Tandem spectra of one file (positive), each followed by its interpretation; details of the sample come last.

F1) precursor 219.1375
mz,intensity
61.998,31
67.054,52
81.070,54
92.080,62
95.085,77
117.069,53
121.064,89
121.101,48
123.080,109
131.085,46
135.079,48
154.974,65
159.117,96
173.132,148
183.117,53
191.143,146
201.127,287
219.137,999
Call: Composition C14H19O2+; not identified further. Confidence 1.00. Observed at 13.6 min.
Assigned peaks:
- 67.054 C5H7+
- 81.070 C6H9+
- 95.085 C7H11+
- 117.069 C9H9+
- 121.064 C8H9O+ (loss of C6H10O)
- 121.101 C9H13+ (loss of C5H6O2)
- 123.080 C8H11O+ (loss of C6H8O)
- 131.085 C10H11+ (loss of C4H8O2)
- 135.079 C9H11O+ (loss of C5H8O)
- 159.117 C12H15+ (loss of C2H4O2)
- 173.132 C13H17+ (loss of CH2O2)
- 183.117 C14H15+ (loss of 2 H2O)
- 191.143 C13H19O+ (loss of CO)
- 201.127 C14H17O+ (loss of H2O)
- 219.137 C14H19O2+ (precursor)

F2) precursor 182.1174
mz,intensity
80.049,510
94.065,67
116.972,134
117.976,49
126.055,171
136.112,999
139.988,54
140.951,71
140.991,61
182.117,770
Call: Ion C10H16NO2+, likely [M+H]+ of C10H15NO2; structure open. Class: Carboxylic acids and derivatives. Confidence 0.93. Observed at 13.7 min.
Assigned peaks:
- 80.049 C5H6N+
- 94.065 C6H8N+ (loss of C4H8O2)
- 126.055 C6H8NO2+ (loss of C4H8)
- 136.112 C9H14N+ (loss of CH2O2)
- 182.117 C10H16NO2+ (precursor)
Structure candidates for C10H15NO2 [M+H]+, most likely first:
- 4-methyl-2-(1h-pyrrol-1-yl)pentanoic acid, CC(C)CC(C(=O)O)n1cccc1, p=0.24
- 3-methyl-2-pyrrol-1-ylpentanoic acid, CCC(C)C(C(=O)O)n1cccc1, p=0.06
- other, p=0.70

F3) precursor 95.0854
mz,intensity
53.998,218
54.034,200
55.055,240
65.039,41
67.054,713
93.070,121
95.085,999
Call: Composition C7H11+; not identified further. May be an in-source fragment. Confidence 0.99. Observed at 13.7 min.
Assigned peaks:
- 55.055 C4H7+ (loss of C3H4)
- 65.039 C5H5+ (loss of C2H6)
- 67.054 C5H7+ (loss of C2H4)
- 95.085 C7H11+ (precursor)

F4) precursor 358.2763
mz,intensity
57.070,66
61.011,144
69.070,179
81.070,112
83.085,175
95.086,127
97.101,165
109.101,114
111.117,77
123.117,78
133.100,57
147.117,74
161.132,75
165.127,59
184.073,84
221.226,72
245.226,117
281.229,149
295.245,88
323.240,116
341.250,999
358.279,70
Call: Ion C20H40NO2S+; neutral C20H39NO2S, RDBE 2; structure open. Observed at 13.7 min.
Assigned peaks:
- 57.070 C4H9+
- 61.011 C2H5S+
- 69.070 C5H9+
- 81.070 C6H9+
- 83.085 C6H11+
- 95.086 C7H11+
- 97.101 C7H13+
- 109.101 C8H13+
- 111.117 C8H15+
- 123.117 C9H15+
- 133.100 C10H13+
- 147.117 C11H15+
- 161.132 C12H17+
- 165.127 C11H17O+
- 221.226 C16H29+
- 245.226 C18H29+
- 281.229 C18H33S+ (loss of C2H7NO2)
- 295.245 C19H35S+ (loss of CH5NO2)
- 323.240 C20H35OS+ (loss of H2O + NH3)
- 341.250 C20H37O2S+ (loss of NH3)
- 358.279 C20H40NO2S+ (precursor)

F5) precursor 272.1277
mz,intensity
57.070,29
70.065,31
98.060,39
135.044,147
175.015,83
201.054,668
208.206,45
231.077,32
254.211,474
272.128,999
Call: Composition C16H18NO3+; not identified further. Confidence 1.00. Observed at 13.7 min.
Assigned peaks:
- 57.070 C4H9+
- 70.065 C4H8N+
- 98.060 C5H8NO+
- 135.044 C8H7O2+
- 201.054 C12H9O3+ (loss of C4H9N)
- 272.128 C16H18NO3+ (precursor)

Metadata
Species: Homo sapiens
Sample: method: LC-MS/MS positive, data-dependent MS2 setting IE2; material: plasma (reference material SRM 1950)
Dataset: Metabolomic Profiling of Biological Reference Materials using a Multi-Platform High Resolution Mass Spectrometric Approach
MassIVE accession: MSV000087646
